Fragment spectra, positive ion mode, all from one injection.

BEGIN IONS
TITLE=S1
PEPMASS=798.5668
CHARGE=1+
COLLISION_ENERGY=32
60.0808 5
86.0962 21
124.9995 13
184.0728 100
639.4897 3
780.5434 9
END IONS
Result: [M+H]+ of PC 36:4;O, C44H80NO9P. Confidence 0.96. Eluted at 7.0 min.
Peak assignments: m/z 60.0808 C3H10N+; m/z 86.0962 C5H12N+; m/z 124.9995 C2H6O4P+; m/z 184.0728 C5H15NO4P+

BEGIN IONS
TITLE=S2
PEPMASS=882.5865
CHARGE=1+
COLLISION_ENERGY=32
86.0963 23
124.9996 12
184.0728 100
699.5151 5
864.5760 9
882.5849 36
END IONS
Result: No confident match or formula. Eluted at 7.0 min.

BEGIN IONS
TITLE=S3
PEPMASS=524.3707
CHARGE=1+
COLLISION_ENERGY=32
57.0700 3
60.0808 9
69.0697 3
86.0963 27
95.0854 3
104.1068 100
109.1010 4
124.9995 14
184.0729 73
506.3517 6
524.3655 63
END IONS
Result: lysophosphatidylcholine; LPC 18:0; C26H54NO7P; [M+H]+. Branching and the place of the chain on the backbone are not determined. Eluted at 7.0 min.
Peak assignments: m/z 60.0808 C3H10N+; m/z 86.0963 C5H12N+; m/z 104.1068 C5H14NO+; m/z 109.1010 C8H13+; m/z 124.9995 C2H6O4P+; m/z 184.0729 C5H15NO4P+; m/z 524.3655 precursor

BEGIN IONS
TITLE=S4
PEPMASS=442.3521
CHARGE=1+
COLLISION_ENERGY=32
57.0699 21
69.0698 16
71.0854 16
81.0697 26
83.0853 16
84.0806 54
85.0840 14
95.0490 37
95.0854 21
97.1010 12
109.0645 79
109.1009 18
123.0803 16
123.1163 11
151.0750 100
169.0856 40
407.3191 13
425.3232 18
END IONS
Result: The ion is C25H48NO5+. Confidence 0.98. Eluted at 7.1 min.
Peak assignments: m/z 57.0699 C4H9+; m/z 69.0698 C5H9+; m/z 71.0854 C5H11+; m/z 81.0697 C6H9+; m/z 83.0853 C6H11+; m/z 95.0490 C6H7O+; m/z 95.0854 C7H11+; m/z 97.1010 C7H13+; m/z 109.0645 C7H9O+; m/z 109.1009 C8H13+; m/z 151.0750 C9H11O2+; m/z 169.0856 C9H13O3+; m/z 425.3232 C25H45O5+

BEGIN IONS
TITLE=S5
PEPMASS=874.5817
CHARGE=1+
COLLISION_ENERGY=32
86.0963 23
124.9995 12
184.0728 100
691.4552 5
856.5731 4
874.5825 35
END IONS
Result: Not annotated. Eluted at 7.1 min.

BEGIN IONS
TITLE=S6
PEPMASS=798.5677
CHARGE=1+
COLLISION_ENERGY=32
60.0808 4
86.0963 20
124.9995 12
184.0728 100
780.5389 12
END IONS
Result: [M+H]+ of PC 36:4;O, C44H80NO9P. Confidence 0.96. Eluted at 7.1 min.
Peak assignments: m/z 60.0808 C3H10N+; m/z 86.0963 C5H12N+; m/z 124.9995 C2H6O4P+; m/z 184.0728 C5H15NO4P+

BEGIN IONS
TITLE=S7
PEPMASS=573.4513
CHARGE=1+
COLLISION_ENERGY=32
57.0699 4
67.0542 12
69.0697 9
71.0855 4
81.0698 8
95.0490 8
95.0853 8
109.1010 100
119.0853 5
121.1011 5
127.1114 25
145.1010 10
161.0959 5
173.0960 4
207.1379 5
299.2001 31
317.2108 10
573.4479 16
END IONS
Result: The ion is C36H61O5+. Confidence 0.94. Eluted at 7.1 min.
Peak assignments: m/z 57.0699 C4H9+; m/z 67.0542 C5H7+; m/z 69.0697 C5H9+; m/z 71.0855 C5H11+; m/z 81.0698 C6H9+; m/z 95.0490 C6H7O+; m/z 95.0853 C7H11+; m/z 109.1010 C8H13+; m/z 119.0853 C9H11+; m/z 127.1114 C8H15O+; m/z 145.1010 C11H13+; m/z 161.0959 C11H13O+; m/z 207.1379 C13H19O2+; m/z 299.2001 C20H27O2+; m/z 317.2108 C20H29O3+; m/z 573.4479 precursor

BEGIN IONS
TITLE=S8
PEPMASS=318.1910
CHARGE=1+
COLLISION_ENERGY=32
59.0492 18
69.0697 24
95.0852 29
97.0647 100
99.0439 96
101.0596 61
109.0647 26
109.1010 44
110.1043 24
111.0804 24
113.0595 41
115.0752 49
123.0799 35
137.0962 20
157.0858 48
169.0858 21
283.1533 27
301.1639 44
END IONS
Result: Not annotated. Eluted at 7.2 min.

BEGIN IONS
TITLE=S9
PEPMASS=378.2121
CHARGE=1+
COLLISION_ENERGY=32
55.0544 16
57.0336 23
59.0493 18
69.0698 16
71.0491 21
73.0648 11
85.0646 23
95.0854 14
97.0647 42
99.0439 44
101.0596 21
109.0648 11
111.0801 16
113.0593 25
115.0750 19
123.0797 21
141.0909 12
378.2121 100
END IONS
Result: The ion is C17H32NO8+. Confidence 0.91. Eluted at 7.2 min.
Chance of each structure for C17H28O8 [M+NH4]+: C(OCC(COCC1CO1)(COCC1CO1)COCC1CO1)C1CO1, p=0.12; none of these, p=0.88
Peak assignments: m/z 55.0544 C4H7+; m/z 57.0336 C3H5O+; m/z 59.0493 C3H7O+; m/z 69.0698 C5H9+; m/z 71.0491 C4H7O+; m/z 73.0648 C4H9O+; m/z 85.0646 C5H9O+; m/z 95.0854 C7H11+; m/z 97.0647 C6H9O+; m/z 99.0439 C5H7O2+; m/z 101.0596 C5H9O2+; m/z 109.0648 C7H9O+; m/z 111.0801 C7H11O+; m/z 113.0593 C6H9O2+; m/z 115.0750 C6H11O2+; m/z 141.0909 C8H13O2+; m/z 378.2121 precursor

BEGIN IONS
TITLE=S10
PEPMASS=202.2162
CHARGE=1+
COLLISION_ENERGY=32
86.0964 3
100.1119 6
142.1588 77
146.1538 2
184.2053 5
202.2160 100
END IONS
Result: Ion C12H28NO+, likely [M+H]+ of C12H27NO; structure open. Confidence 0.96. Eluted at 7.2 min.
Chance of each structure for C12H27NO [M+H]+: 4-(dibutylamino)butan-2-ol, CCCCN(CCCC)CCC(C)O (in silico), p=0.16; none of these, p=0.84
Peak assignments: m/z 100.1119 C6H14N+; m/z 142.1588 C9H20N+; m/z 184.2053 C12H26N+; m/z 202.2160 precursor

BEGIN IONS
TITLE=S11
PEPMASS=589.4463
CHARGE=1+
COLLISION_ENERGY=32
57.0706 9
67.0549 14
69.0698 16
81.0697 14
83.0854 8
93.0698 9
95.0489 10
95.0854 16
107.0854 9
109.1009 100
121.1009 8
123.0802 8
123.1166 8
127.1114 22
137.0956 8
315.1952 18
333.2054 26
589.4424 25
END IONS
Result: The ion is C36H61O6+. Confidence 0.93. Eluted at 7.2 min.
Peak assignments: m/z 57.0706 C4H9+; m/z 67.0549 C5H7+; m/z 69.0698 C5H9+; m/z 81.0697 C6H9+; m/z 83.0854 C6H11+; m/z 93.0698 C7H9+; m/z 95.0489 C6H7O+; m/z 95.0854 C7H11+; m/z 107.0854 C8H11+; m/z 109.1009 C8H13+; m/z 127.1114 C8H15O+; m/z 137.0956 C9H13O+; m/z 315.1952 C20H27O3+; m/z 333.2054 C20H29O4+; m/z 589.4424 precursor

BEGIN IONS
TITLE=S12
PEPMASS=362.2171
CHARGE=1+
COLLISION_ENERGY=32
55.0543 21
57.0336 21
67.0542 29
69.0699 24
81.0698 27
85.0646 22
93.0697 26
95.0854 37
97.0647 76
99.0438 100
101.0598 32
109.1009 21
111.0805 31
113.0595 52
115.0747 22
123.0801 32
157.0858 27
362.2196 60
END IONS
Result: Ion formula probably C17H32NO7+. Confidence 0.57. Eluted at 7.2 min.
Chance of each structure for C17H28O7 [M+NH4]+: Monic acid A, CC(=CC(=O)O)CC1OCC(CC2OC2C(C)C(C)O)C(O)C1O, p=0.20; none of these, p=0.80
Peak assignments: m/z 55.0543 C4H7+; m/z 57.0336 C3H5O+; m/z 67.0542 C5H7+; m/z 69.0699 C5H9+; m/z 81.0698 C6H9+; m/z 85.0646 C5H9O+; m/z 93.0697 C7H9+; m/z 95.0854 C7H11+; m/z 97.0647 C6H9O+; m/z 99.0438 C5H7O2+; m/z 101.0598 C5H9O2+; m/z 109.1009 C8H13+; m/z 111.0805 C7H11O+; m/z 113.0595 C6H9O2+; m/z 115.0747 C6H11O2+; m/z 157.0858 C8H13O3+; m/z 362.2196 precursor

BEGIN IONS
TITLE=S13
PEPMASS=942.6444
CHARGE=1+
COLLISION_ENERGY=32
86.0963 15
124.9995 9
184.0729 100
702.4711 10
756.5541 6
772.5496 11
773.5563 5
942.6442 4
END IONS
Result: Not annotated. Eluted at 7.2 min.

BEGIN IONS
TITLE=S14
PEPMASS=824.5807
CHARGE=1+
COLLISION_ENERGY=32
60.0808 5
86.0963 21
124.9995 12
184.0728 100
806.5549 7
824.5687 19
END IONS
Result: [M+H]+ of PC 38:5;O, C46H82NO9P. Confidence 0.94. Eluted at 7.2 min.
Peak assignments: m/z 60.0808 C3H10N+; m/z 86.0963 C5H12N+; m/z 124.9995 C2H6O4P+; m/z 184.0728 C5H15NO4P+

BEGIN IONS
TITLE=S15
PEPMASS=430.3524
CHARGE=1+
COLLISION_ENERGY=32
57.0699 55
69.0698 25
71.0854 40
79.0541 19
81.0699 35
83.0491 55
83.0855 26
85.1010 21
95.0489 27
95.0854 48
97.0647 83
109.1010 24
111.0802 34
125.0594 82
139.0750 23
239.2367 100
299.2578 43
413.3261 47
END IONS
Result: The ion is C24H48NO5+. Confidence 0.97. Eluted at 7.2 min.
Peak assignments: m/z 57.0699 C4H9+; m/z 69.0698 C5H9+; m/z 71.0854 C5H11+; m/z 79.0541 C6H7+; m/z 81.0699 C6H9+; m/z 83.0491 C5H7O+; m/z 83.0855 C6H11+; m/z 85.1010 C6H13+; m/z 95.0489 C6H7O+; m/z 95.0854 C7H11+; m/z 97.0647 C6H9O+; m/z 109.1010 C8H13+; m/z 111.0802 C7H11O+; m/z 125.0594 C7H9O2+; m/z 139.0750 C8H11O2+; m/z 239.2367 C16H31O+; m/z 299.2578 C18H35O3+; m/z 413.3261 C24H45O5+

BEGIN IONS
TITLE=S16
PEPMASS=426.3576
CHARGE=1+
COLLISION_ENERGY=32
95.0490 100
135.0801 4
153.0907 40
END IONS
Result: Ion C25H48NO4+, likely [M+NH4]+ of C25H44O4; structure open. Confidence 0.95. Eluted at 7.2 min.
Peak assignments: m/z 95.0490 C6H7O+; m/z 135.0801 C9H11O+; m/z 153.0907 C9H13O2+

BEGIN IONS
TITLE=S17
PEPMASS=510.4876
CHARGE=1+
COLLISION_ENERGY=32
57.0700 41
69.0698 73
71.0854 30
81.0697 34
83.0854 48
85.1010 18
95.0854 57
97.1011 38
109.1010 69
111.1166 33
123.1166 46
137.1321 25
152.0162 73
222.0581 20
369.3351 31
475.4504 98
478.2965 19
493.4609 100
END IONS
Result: The ion is C32H64NO3+. Confidence 0.92. Eluted at 7.2 min.
Peak assignments: m/z 57.0700 C4H9+; m/z 69.0698 C5H9+; m/z 71.0854 C5H11+; m/z 81.0697 C6H9+; m/z 83.0854 C6H11+; m/z 85.1010 C6H13+; m/z 95.0854 C7H11+; m/z 97.1011 C7H13+; m/z 109.1010 C8H13+; m/z 111.1166 C8H15+; m/z 137.1321 C10H17+; m/z 369.3351 C23H45O3+; m/z 475.4504 C32H59O2+; m/z 493.4609 C32H61O3+

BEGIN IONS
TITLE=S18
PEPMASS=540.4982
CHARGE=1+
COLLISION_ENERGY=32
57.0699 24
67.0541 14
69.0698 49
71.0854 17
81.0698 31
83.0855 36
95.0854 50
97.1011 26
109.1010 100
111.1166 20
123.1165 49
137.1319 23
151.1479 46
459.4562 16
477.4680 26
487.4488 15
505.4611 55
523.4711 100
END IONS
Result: Ion C33H66NO4+, likely [M+NH4]+ of C33H62O4; structure open. Confidence 0.97. Eluted at 7.3 min.
Peak assignments: m/z 57.0699 C4H9+; m/z 67.0541 C5H7+; m/z 69.0698 C5H9+; m/z 71.0854 C5H11+; m/z 81.0698 C6H9+; m/z 83.0855 C6H11+; m/z 95.0854 C7H11+; m/z 97.1011 C7H13+; m/z 109.1010 C8H13+; m/z 111.1166 C8H15+; m/z 137.1319 C10H17+; m/z 151.1479 C11H19+; m/z 459.4562 C32H59O+; m/z 477.4680 C32H61O2+; m/z 487.4488 C33H59O2+; m/z 505.4611 C33H61O3+; m/z 523.4711 C33H63O4+

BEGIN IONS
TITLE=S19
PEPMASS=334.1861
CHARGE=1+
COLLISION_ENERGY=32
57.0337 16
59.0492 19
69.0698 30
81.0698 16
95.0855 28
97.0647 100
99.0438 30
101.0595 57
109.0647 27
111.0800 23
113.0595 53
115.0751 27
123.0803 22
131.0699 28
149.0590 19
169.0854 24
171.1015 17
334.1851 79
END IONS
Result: Ion C15H28NO7+, likely [M+NH4]+ of C15H24O7; structure open. Confidence 0.90. Eluted at 7.3 min.
Peak assignments: m/z 57.0337 C3H5O+; m/z 59.0492 C3H7O+; m/z 69.0698 C5H9+; m/z 81.0698 C6H9+; m/z 95.0855 C7H11+; m/z 97.0647 C6H9O+; m/z 99.0438 C5H7O2+; m/z 101.0595 C5H9O2+; m/z 109.0647 C7H9O+; m/z 111.0800 C7H11O+; m/z 113.0595 C6H9O2+; m/z 115.0751 C6H11O2+; m/z 131.0699 C6H11O3+; m/z 149.0590 C9H9O2+; m/z 169.0854 C9H13O3+; m/z 171.1015 C9H15O3+; m/z 334.1851 precursor

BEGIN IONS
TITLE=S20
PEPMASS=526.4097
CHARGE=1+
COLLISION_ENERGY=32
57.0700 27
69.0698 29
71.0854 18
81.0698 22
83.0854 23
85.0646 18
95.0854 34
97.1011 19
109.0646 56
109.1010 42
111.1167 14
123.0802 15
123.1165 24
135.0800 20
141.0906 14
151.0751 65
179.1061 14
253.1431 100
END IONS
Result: Ion C30H56NO6+, likely [M+NH4]+ of C30H52O6; structure open. Confidence 0.78. Eluted at 7.3 min.
Peak assignments: m/z 57.0700 C4H9+; m/z 69.0698 C5H9+; m/z 71.0854 C5H11+; m/z 81.0698 C6H9+; m/z 83.0854 C6H11+; m/z 85.0646 C5H9O+; m/z 95.0854 C7H11+; m/z 97.1011 C7H13+; m/z 109.0646 C7H9O+; m/z 109.1010 C8H13+; m/z 111.1167 C8H15+; m/z 135.0800 C9H11O+; m/z 141.0906 C8H13O2+; m/z 151.0751 C9H11O2+; m/z 179.1061 C11H15O2+; m/z 253.1431 C14H21O4+

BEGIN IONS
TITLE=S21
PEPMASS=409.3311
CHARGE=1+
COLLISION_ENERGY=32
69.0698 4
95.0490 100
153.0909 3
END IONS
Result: Ion C25H45O4+, likely [M+H]+ of C25H44O4; structure open. Confidence 0.71. Eluted at 7.3 min.
Peak assignments: m/z 95.0490 C6H7O+

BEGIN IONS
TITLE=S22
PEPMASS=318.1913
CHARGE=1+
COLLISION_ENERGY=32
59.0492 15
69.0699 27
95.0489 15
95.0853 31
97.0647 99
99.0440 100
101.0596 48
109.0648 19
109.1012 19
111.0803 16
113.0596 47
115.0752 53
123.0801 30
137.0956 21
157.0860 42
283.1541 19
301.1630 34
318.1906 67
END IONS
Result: Ion C15H28NO6+, likely [M+NH4]+ of C15H24O6; structure open. Confidence 0.86. Eluted at 7.3 min.
Peak assignments: m/z 59.0492 C3H7O+; m/z 69.0699 C5H9+; m/z 95.0489 C6H7O+; m/z 95.0853 C7H11+; m/z 97.0647 C6H9O+; m/z 99.0440 C5H7O2+; m/z 101.0596 C5H9O2+; m/z 109.0648 C7H9O+; m/z 109.1012 C8H13+; m/z 111.0803 C7H11O+; m/z 113.0596 C6H9O2+; m/z 115.0752 C6H11O2+; m/z 137.0956 C9H13O+; m/z 157.0860 C8H13O3+; m/z 283.1541 C15H23O5+; m/z 301.1630 C15H25O6+; m/z 318.1906 precursor

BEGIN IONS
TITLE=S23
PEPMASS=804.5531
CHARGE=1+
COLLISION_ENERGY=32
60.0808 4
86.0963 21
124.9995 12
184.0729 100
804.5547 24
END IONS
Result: Level 3: PC 38:7 | C46H78NO8P | [M+H]+. Eluted at 7.3 min.
Peak assignments: m/z 60.0808 C3H10N+; m/z 86.0963 C5H12N+; m/z 124.9995 C2H6O4P+; m/z 184.0729 C5H15NO4P+; m/z 804.5547 precursor

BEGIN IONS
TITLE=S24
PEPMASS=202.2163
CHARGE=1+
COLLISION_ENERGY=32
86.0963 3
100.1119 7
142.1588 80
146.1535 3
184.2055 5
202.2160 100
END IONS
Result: Ion C12H28NO+, likely [M+H]+ of C12H27NO; structure open. Confidence 0.97. Eluted at 7.3 min.
Chance of each structure for C12H27NO [M+H]+: 4-(dibutylamino)butan-2-ol, CCCCN(CCCC)CCC(C)O (in silico), p=0.16; none of these, p=0.84
Peak assignments: m/z 100.1119 C6H14N+; m/z 142.1588 C9H20N+; m/z 184.2055 C12H26N+; m/z 202.2160 precursor

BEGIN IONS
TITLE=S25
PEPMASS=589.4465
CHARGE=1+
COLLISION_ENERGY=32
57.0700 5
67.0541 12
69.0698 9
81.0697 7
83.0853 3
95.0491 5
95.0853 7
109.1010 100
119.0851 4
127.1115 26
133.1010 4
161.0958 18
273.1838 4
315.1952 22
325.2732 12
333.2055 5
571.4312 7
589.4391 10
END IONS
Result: The ion is C36H61O6+. Confidence 0.93. Eluted at 7.3 min.
Peak assignments: m/z 57.0700 C4H9+; m/z 67.0541 C5H7+; m/z 69.0698 C5H9+; m/z 81.0697 C6H9+; m/z 95.0491 C6H7O+; m/z 95.0853 C7H11+; m/z 109.1010 C8H13+; m/z 127.1115 C8H15O+; m/z 133.1010 C10H13+; m/z 161.0958 C11H13O+; m/z 315.1952 C20H27O3+; m/z 325.2732 C20H37O3+; m/z 333.2055 C20H29O4+; m/z 571.4312 C36H59O5+; m/z 589.4391 precursor

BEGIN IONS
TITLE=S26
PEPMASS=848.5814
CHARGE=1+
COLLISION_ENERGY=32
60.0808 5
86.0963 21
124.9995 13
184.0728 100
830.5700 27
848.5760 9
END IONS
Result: Ion C48H83NO9P+, likely [M+H]+ of C48H82NO9P; structure open. Class: Glycerophospholipids. Confidence 0.93. Eluted at 7.3 min.
Peak assignments: m/z 60.0808 C3H10N+; m/z 86.0963 C5H12N+; m/z 124.9995 C2H6O4P+; m/z 184.0728 C5H15NO4P+; m/z 830.5700 C48H81NO8P+; m/z 848.5760 precursor

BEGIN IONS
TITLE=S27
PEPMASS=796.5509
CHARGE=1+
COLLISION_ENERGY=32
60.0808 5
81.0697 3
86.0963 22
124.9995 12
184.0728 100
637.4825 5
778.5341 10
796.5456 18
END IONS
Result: The ion is C42H80NNaO9P+. Class: Glycerophospholipids. Another ion of the same compound would help confirm this. Confidence 0.92. Eluted at 7.3 min.
Peak assignments: m/z 60.0808 C3H10N+; m/z 86.0963 C5H12N+; m/z 778.5341 C42H78NNaO8P+; m/z 796.5456 precursor

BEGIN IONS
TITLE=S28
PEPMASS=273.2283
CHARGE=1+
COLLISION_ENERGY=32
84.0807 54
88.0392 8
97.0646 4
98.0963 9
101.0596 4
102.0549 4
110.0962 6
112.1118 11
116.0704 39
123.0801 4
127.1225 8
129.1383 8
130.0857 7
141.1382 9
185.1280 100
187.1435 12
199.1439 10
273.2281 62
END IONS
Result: Ion C13H29N4O2+, likely [M+H]+ of C13H28N4O2; structure open. Confidence 0.78. Eluted at 7.3 min.
Peak assignments: m/z 84.0807 C5H10N+; m/z 88.0392 C3H6NO2+; m/z 97.0646 C6H9O+; m/z 98.0963 C6H12N+; m/z 110.0962 C7H12N+; m/z 112.1118 C7H14N+; m/z 116.0704 C5H10NO2+; m/z 127.1225 C7H15N2+; m/z 129.1383 C7H17N2+; m/z 130.0857 C6H12NO2+; m/z 141.1382 C8H17N2+; m/z 185.1280 C9H17N2O2+; m/z 187.1435 C9H19N2O2+; m/z 199.1439 C10H19N2O2+; m/z 273.2281 precursor

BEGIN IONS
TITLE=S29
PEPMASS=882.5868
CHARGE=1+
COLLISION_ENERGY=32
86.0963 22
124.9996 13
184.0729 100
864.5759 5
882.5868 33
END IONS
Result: Unassigned. Eluted at 7.4 min.

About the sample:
Source: Mus musculus
MS platform: Thermo Q Exactive HF hybrid Orbitrap
Sample: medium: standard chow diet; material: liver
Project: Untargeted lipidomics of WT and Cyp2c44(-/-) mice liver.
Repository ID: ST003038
